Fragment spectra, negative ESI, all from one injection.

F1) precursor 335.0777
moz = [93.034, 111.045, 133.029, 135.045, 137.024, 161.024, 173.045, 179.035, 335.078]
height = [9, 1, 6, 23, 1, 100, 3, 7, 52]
assignment = ["C6H5O-", "", "C8H5O2-", "C8H7O2-", "", "C9H5O3-", "", "C9H7O4-", "C16H15O8- precursor"]
-> Ion formula probably C16H15O8-. Class: Cinnamic acids and derivatives. (p = 0.87). CE 27.5.

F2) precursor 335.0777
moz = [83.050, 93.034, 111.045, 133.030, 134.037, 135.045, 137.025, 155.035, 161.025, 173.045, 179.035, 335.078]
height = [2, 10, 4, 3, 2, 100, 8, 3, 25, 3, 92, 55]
assignment = ["", "C6H5O-", "C6H7O2-", "", "", "C8H7O2-", "C7H5O3-", "", "C9H5O3-", "", "C9H7O4-", "C16H15O8- precursor"]
-> Ion formula C16H15O8-; adduct and structure open. Class: Cinnamic acids and derivatives. (p = 1.00). CE 27.5.

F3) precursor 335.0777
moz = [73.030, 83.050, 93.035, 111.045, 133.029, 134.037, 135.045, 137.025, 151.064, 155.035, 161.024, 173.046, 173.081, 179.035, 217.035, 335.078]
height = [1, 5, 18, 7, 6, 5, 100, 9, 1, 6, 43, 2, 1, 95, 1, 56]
assignment = ["", "C5H7O-", "C6H5O-", "C6H7O2-", "C8H5O2-", "", "C8H7O2-", "C7H5O3-", "", "C7H7O4-", "C9H5O3-", "", "", "C9H7O4-", "", "C16H15O8- precursor"]
-> Ion formula C16H15O8-; adduct and structure open. Class: Cinnamic acids and derivatives. (p = 1.00). CE 27.5.

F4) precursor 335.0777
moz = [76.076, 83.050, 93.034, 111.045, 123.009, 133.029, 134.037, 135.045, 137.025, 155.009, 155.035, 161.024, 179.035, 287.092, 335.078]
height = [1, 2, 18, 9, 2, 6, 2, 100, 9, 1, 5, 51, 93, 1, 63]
assignment = ["", "", "C6H5O-", "C6H7O2-", "", "C8H5O2-", "", "C8H7O2-", "C7H5O3-", "", "C7H7O4-", "C9H5O3-", "C9H7O4-", "", "C16H15O8- precursor"]
-> Ion formula C16H15O8-; adduct and structure open. Class: Cinnamic acids and derivatives. (p = 1.00). CE 27.5.

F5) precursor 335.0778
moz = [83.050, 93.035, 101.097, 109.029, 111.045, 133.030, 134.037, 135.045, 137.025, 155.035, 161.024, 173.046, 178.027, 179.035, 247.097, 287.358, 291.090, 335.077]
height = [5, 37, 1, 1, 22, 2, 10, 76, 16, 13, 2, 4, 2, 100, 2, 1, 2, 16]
assignment = ["C5H7O-", "C6H5O-", "", "", "C6H7O2-", "", "C8H6O2-•", "C8H7O2-", "C7H5O3-", "C7H7O4-", "", "C7H9O5-", "", "C9H7O4-", "", "", "", "C16H15O8- precursor"]
-> Ion formula C16H15O8-; adduct and structure open. Class: Cinnamic acids and derivatives. (p = 1.00). CE 27.5.

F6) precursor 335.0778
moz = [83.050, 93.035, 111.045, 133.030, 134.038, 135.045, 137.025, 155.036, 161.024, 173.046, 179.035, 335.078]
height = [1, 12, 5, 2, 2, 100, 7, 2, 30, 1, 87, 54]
assignment = ["", "C6H5O-", "C6H7O2-", "", "", "C8H7O2-", "C7H5O3-", "", "C9H5O3-", "", "C9H7O4-", "C16H15O8- precursor"]
-> Ion formula C16H15O8-; adduct and structure open. Class: Cinnamic acids and derivatives. (p = 1.00). CE 27.5.

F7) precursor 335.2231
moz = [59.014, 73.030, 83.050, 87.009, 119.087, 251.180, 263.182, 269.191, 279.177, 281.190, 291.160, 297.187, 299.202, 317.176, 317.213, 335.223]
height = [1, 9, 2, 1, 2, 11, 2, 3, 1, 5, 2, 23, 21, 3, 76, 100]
assignment = ["", "C3H5O2-", "", "", "", "C19H23- loss of CH8O4", "", "", "", "", "", "", "C20H27O2- loss of 2 H2O", "", "C20H29O3- loss of H2O", "C20H31O4- precursor"]
-> Ion C20H31O4-, likely [M-H]- of C20H32O4; structure open. (p = 0.99). CE 27.5.
Ranked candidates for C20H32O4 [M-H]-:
Grayanotoxin XVIII, C=C1C2CCC3CC2(CC(O)C2(O)C1CC(O)C2(C)C)CC3(C)O (0.14)
Aphidicolin A35, CC1(CO)CCCC2(C)C1CC(O)C1=CC3CC12CCC3(O)CO (0.12)
C=C1C2CCC3CC2(CC3CO)CC(O)C2(O)C1CC(O)C2(C)C (0.05)
other (0.69)

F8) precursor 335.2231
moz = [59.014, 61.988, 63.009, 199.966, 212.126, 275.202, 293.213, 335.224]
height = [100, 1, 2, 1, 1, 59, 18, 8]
assignment = ["C2H3O2-", "", "", "", "", "C18H27O2- loss of C2H4O2", "C18H29O3- loss of C2H2O", "C20H31O4- precursor"]
-> Ion formula C20H31O4-; adduct and structure open. (p = 1.00). CE 27.5.

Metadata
Organism listed for the study: Coptis chinensis
Acquired on: Q Exactive
Study: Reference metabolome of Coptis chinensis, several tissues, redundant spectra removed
